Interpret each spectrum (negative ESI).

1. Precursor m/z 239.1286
strong (>30%): 195.1385 [C12H19O2- (loss of CO2)]
medium (5-30%): 101.0597 139.0391 [C7H7O3-] 154.0626 [C8H10O3-•] 167.1439 [C11H19O- (loss of C2O3)]
weak (<5%): 51.9162 94.9223 109.0648 [C7H9O-] 111.0795 163.1092 169.9242 223.0286 239.1293 [C13H19O4- precursor]
Interpretation: C13H19O4-; most likely C13H20O4 as [M-H]-. No structure assigned. RT = 0.5 min Energy setting: 40.
Ranked candidates for C13H20O4 [M-H]-: CC(C)CC(=O)C1=C(O)C(CC(C)C)OC1=O: 0.07 | CC(C)(C)C(=O)C1(O)OC(=O)C=C1C(C)(C)C (in silico): 0.07 | other: 0.86

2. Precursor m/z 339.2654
strong (>30%): 214.1809 [C12H24NO2-] 339.2652 [C19H35N2O3- precursor]
medium (5-30%): 196.1704 [C12H22NO-] 240.1604 [C13H22NO3- (loss of C6H13N)]
weak (<5%): 183.0108 301.7791
Interpretation: Ion formula C19H35N2O3-; adduct and structure open. May be an in-source fragment. RT = 0.6 min Energy setting: 40.

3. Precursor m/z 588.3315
strong (>30%): 65.9452 162.1859 204.8969 207.1220 273.7863 291.1720 [C14H28O4P-] 301.7845 303.2344 528.3096 [C27H47NO7P- (loss of C2H4O2)]
Interpretation: LPC 20:4, C28H50NO7P, [M+HCOO]-; lysophosphatidylcholine by its class-specific fragments. RT = 1.2 min Energy setting: 40.

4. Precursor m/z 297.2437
strong (>30%): 297.2434 [C18H33O3- precursor]
medium (5-30%): 251.2382 [C17H31O- (loss of CH2O2)]
weak (<5%): 78.9602 183.0107
Interpretation: Ion formula C18H33O3-; adduct and structure open. Class: Fatty Acyls. RT = 1.2 min Energy setting: 40.

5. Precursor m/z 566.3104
strong (>30%): 253.2174 [C16H29O2-] 506.2887 [C24H45NO8P- (loss of C2H4O2)]
medium (5-30%): 150.1832 301.7798 366.2031
Interpretation: Ion formula C26H49NO10P-; adduct and structure open. RT = 1.3 min Energy setting: 40.

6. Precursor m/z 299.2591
strong (>30%): 253.2535 [C17H33O- (loss of CH2O2)] 299.2599 [C18H35O3- precursor]
weak (<5%): 59.0128 [C2H3O2-] 201.9549 217.0010 251.2389
Interpretation: Ion formula C18H35O3-; adduct and structure open. Class: Fatty Acyls. RT = 1.7 min Energy setting: 40.

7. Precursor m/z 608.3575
strong (>30%): 281.2483 [C18H33O2-] 534.3210 [C26H49NO8P- (loss of C3H6O2)]
medium (5-30%): 56.0521 59.0128 78.9578 231.0208 [C12H8O3P-] 281.7448
Interpretation: Ion formula C29H55NO10P-; adduct and structure open. Class: Glycerophospholipids. RT = 1.9 min Energy setting: 40.

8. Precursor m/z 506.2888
strong (>30%): 281.2485 [C18H33O2-]
medium (5-30%): 78.9579 140.0108 [C2H7NO4P-] 506.2873 [C24H45NO8P- precursor]
weak (<5%): 196.0373 242.0434 [C6H13NO7P-] 301.7887 438.2981
Interpretation: C24H45NO8P-; most likely C24H46NO8P as [M-H]-. No structure assigned. Class: Glycerophospholipids. RT = 2.0 min Energy setting: 40.
Ranked candidates for C24H46NO8P [M-H]-: CCCCCCCCC=CCCCCCCCC(=O)OCC(COP(=O)(O)OCCN)OC=O (in silico): 0.15 | CCCCCCCCC=CCCCCCCCC(=O)OC(COC=O)COP(=O)(O)OCCN (in silico): 0.08 | other: 0.77

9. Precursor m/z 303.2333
strong (>30%): 303.2329 [C20H31O2- precursor]
medium (5-30%): 59.0126 259.2432 [C19H31- (loss of CO2)]
weak (<5%): 83.0488 205.1956 [C15H25- (loss of C5H6O2)] 285.2216 [C20H29O- (loss of H2O)]
Interpretation: C20H31O2-; most likely C20H32O2 as [M-H]-. No structure assigned. Class: Fatty Acyls. RT = 2.2 min Energy setting: 40.

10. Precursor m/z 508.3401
strong (>30%): 283.2645 [C18H35O2-] 508.3411 [C25H51NO7P- precursor]
medium (5-30%): 78.9578 224.0687 [C7H15NO5P-]
weak (<5%): 57.9047 61.9873 62.0864 97.9471 152.9964 168.0430 301.7866
Interpretation: C25H51NO7P-; most likely C25H52NO7P as [M-H]-. No structure assigned. Class: Glycerophospholipids. RT = 2.5 min Energy setting: 40.
Ranked candidates for C25H52NO7P [M-H]-: CCCCCCCCCCCCCCCCCC(=O)OCC(O)COP(=O)(O)OCCN(C)C: 0.47 | other: 0.53

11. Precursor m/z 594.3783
strong (>30%): 309.2812 534.3572 [C27H53NO7P- (loss of C2H4O2)]
medium (5-30%): 73.0979 94.8568 106.9175 325.7198 364.0375 400.0423 452.2780 [C21H43NO7P-] 499.2222
Interpretation: LPC 20:1, C28H56NO7P, [M+HCOO]-; lysophosphatidylcholine by its class-specific fragments. RT = 2.6 min Energy setting: 40.

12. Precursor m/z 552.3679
strong (>30%): 78.9578 492.3463 [C25H51NO6P- (loss of C2H4O2)]
medium (5-30%): 186.2020 220.9156 268.3300
Interpretation: Ion formula C27H55NO8P-; adduct and structure open. RT = 2.8 min Energy setting: 40.

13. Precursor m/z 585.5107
strong (>30%): 255.2322 [C16H31O2-]
medium (5-30%): 143.9477 229.9559 301.7840 348.1357
Interpretation: Ion formula C35H69O6-; adduct and structure open. Class: Glycerolipids. RT = 2.8 min Energy setting: 40.

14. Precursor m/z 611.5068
strong (>30%): 305.2482 [C20H33O2-]
medium (5-30%): 91.0115 194.9870 301.7746 301.8142 488.3647
Interpretation: Ion formula C40H67O4-; adduct and structure open. RT = 2.9 min Energy setting: 40.

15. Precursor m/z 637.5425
strong (>30%): 281.2482 [C18H33O2-]
medium (5-30%): 200.1224 233.8113 301.7823 442.4612
Interpretation: Ion formula C39H73O6-; adduct and structure open. RT = 3.0 min Energy setting: 40.

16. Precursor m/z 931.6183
strong (>30%): 96.9590 [HO4S-] 465.3042 [C27H45O4S-]
weak (<5%): 301.7847
Interpretation: Ion formula C54H91O8S2-; adduct and structure open. Class: Steroids and steroid derivatives. Another ion of the same compound would help confirm this. RT = 3.1 min Energy setting: 40.

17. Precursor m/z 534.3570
strong (>30%): 337.3106 [C22H41O2-] 534.3582 [C27H53NO7P- precursor]
medium (5-30%): 78.9581 [O3P-] 140.0105 196.0379 [C5H11NO5P-] 271.8285 301.7976 337.3531
weak (<5%): 296.8394
Interpretation: Lipid: LPE 22:1 (C27H54NO7P, [M-H]-). RT = 3.4 min Energy setting: 40.

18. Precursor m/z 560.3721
strong (>30%): 363.3269 [C24H43O2-] 560.3729 [C29H55NO7P- precursor]
medium (5-30%): 61.9870 78.9582 [O3P-] 114.0462 125.0265 129.0586 [C9H7N-•] 129.9691 [C3HNO3P-] 184.2026 196.0384 [C5H11NO5P-] 301.7881 346.9935 497.4409
Interpretation: [M-H]- of LPE 24:2, C29H56NO7P (rule-based lipid annotation). RT = 3.4 min Energy setting: 40.

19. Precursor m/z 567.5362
strong (>30%): 283.2647 [C18H35O2-]
medium (5-30%): 127.8590 301.7931 367.2729
weak (<5%): 85.0493 232.2799 502.5055
Interpretation: Ion formula C36H71O4-; adduct and structure open. RT = 3.5 min Energy setting: 40.

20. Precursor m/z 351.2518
strong (>30%): 283.2641 [C18H35O2- (loss of CHNaO2)] 351.2524 [C19H36NaO4- precursor]
weak (<5%): 50.9109 64.0258 132.1318 232.2610 301.7810 321.1485
Interpretation: Ion formula C19H36NaO4-; adduct and structure open. Class: Fatty Acyls. Another ion of the same compound would help confirm this. RT = 3.5 min Energy setting: 40.

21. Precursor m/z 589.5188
strong (>30%): 283.2641 [C18H35O2-] 589.5181 [C36H70NaO4- precursor]
medium (5-30%): 61.9873
weak (<5%): 301.8123 349.0848 444.8760
Interpretation: Ion formula C36H70NaO4-; adduct and structure open. Another ion of the same compound would help confirm this. RT = 3.5 min Energy setting: 40.

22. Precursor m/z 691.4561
strong (>30%): 227.2015 [C14H27O2-] 253.2168 [C16H29O2-] 691.4556 [C36H68O10P- precursor]
medium (5-30%): 71.0722 300.9870 301.7814 598.0580
Interpretation: Ion formula C36H68O10P-; adduct and structure open. Class: Glycerophospholipids. RT = 3.6 min Energy setting: 40.

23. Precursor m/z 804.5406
strong (>30%): 78.9577 152.9951 [C3H6O5P-] 281.2491 [C18H33O2-] 299.2587 [C18H35O3-] 301.7787 717.5036
medium (5-30%): 253.2186 435.2506 [C21H40O7P-] 463.4674 744.5521 804.5295 [C42H79NO11P- precursor]
Interpretation: Lipid PS 36:1;O (C42H80NO11P, [M-H]-); chains and positions are not fixed. RT = 3.8 min Energy setting: 40.

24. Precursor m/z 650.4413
strong (>30%): 365.3427 [C24H45O2-] 590.4193 [C31H61NO7P- (loss of C2H4O2)]
medium (5-30%): 78.9578 122.9993 127.1665 239.0359 [C10H10NO4P-•] 291.2702 294.0054 301.7978 638.6656
Interpretation: Fragments are those of a lysophosphatidylcholine. Mass fits LPC 24:1, C32H64NO7P, as [M+HCOO]-. RT = 3.8 min Energy setting: 40.

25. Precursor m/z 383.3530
strong (>30%): 337.3472 [C23H45O- (loss of CH2O2)] 383.3531 [C24H47O3- precursor]
weak (<5%): 64.0658 83.0490 141.1309 301.8024 335.3327 [C23H43O- (loss of CH4O2)] 337.3931
Interpretation: Ion formula C24H47O3-; adduct and structure open. Class: Fatty Acyls. RT = 3.8 min Energy setting: 40.

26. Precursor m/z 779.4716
strong (>30%): 78.9580 [O3P-] 225.1868 [C14H25O2-] 255.2333 [C16H31O2-] 779.4783 [C39H72O13P- precursor]
medium (5-30%): 66.9592 148.9842 198.8116 241.0124 [C6H10O8P-] 257.1170 301.7983 635.0820
Interpretation: Level 3: PI 14:1_16:0 | C39H73O13P | [M-H]-. Chain lengths come from the fragments; sn-positions and double-bond positions are open. RT = 3.8 min Energy setting: 40.

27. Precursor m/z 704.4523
strong (>30%): 61.9873 78.9575 152.9952 [C3H6O5P-] 225.1861 [C14H25O2-] 227.2019 [C14H27O2-] 255.2335 [C16H31O2-] 301.7935 617.4175 [C33H62O8P- (loss of C3H5NO2)]
medium (5-30%): 78.9534 253.2182 363.1983 [C27H25N-•] 391.2253 [C19H36O6P-] 414.9132 704.4540 [C36H67NO10P- precursor]
Interpretation: phosphatidylserine; PS 30:1; C36H68NO10P; [M-H]-. RT = 3.9 min Energy setting: 40.

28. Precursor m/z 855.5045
strong (>30%): 78.9578 241.0119 [C6H10O8P-] 253.2167 [C16H29O2-] 301.7976 855.5032 [C45H76O13P- precursor]
medium (5-30%): 61.9872 96.9688 [H2O4P-] 152.9943 169.1081 197.9911 303.2326 [C20H31O2-] 389.2093 [C19H34O6P-]
Interpretation: phosphatidylinositol; PI 16:1_20:4; C45H77O13P; [M-H]-. RT = 3.9 min Energy setting: 40.

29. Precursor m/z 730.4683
strong (>30%): 78.9578 152.9949 [C3H6O5P-] 253.2160 255.2335 [C16H31O2-] 281.2496 301.7806 301.8159 389.2114 [C26H29O3-] 391.2239 [C19H36O6P-] 643.4354 [C35H64O8P- (loss of C3H5NO2)]
medium (5-30%): 61.9873 251.2024 [C16H27O2-] 417.2458 581.4459 [C37H59NO4-•]
Interpretation: PS 32:2, C38H70NO10P, [M-H]-; phosphatidylserine by its class-specific fragments. RT = 4.0 min Energy setting: 40.

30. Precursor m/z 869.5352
strong (>30%): 301.7850 327.2332 [C22H31O2-] 329.2472 331.2639 [C22H35O2-] 869.5439
medium (5-30%): 78.9581 [O3P-] 150.9527 152.9947 [C3H6O5P-] 283.2438 [C21H31-] 532.7388
Interpretation: Fragments are those of a phosphatidylglycerol (or its isomer BMP). Mass fits PG 44:10, C50H79O10P, as [M-H]-. Sum composition; the individual chains are not resolved. RT = 4.0 min Energy setting: 40.

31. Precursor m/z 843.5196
strong (>30%): 305.2485 [C20H33O2-] 327.2325 [C22H31O2-]
medium (5-30%): 59.0127 78.9581 [O3P-] 152.9955 [C3H6O5P-] 253.2162 [C16H29O2-] 283.2439 301.7732 301.8122 303.2330 [C20H31O2-] 305.2096 329.2492 [C22H33O2-] 843.5182 [C48H76O10P- precursor]
weak (<5%): 346.9128
Interpretation: Lipid: PG 20:3_22:6 (C48H77O10P, [M-H]-). Chain lengths come from the fragments; sn-positions and double-bond positions are open. RT = 4.0 min Energy setting: 40.

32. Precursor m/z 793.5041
strong (>30%): 255.2330 [C16H31O2-] 327.2334 [C22H31O2-]
medium (5-30%): 78.9579 152.9951 [C3H6O5P-] 253.2180 [C16H29O2-] 283.2444 793.5009 [C44H74O10P- precursor]
weak (<5%): 59.0127 279.2338 301.7838 329.2519 510.4797 648.2319
Interpretation: Lipid: PG 16:0_22:6 (C44H75O10P, [M-H]-). Chain lengths come from the fragments; sn-positions and double-bond positions are open. RT = 4.0 min Energy setting: 40.

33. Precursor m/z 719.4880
strong (>30%): 227.2013 [C14H27O2-] 253.2173 [C16H29O2-] 255.2329 [C16H31O2-] 281.2487 [C18H33O2-] 719.4880 [C38H72O10P- precursor]
medium (5-30%): 78.9577 152.9946
weak (<5%): 79.9424 253.2480 255.2636 301.7691 301.8082 593.4705
Interpretation: Level 3: PG 32:1 | C38H73O10P | [M-H]-. Sum composition; the individual chains are not resolved. RT = 4.1 min Energy setting: 40.

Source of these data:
Organism or sample type: Homo sapiens
Instrument: Thermo Q Exactive HF hybrid Orbitrap
Strain: A549
Time: 4 days
Material: A549 cells
Treatment: mock infection (DMEM only)
Data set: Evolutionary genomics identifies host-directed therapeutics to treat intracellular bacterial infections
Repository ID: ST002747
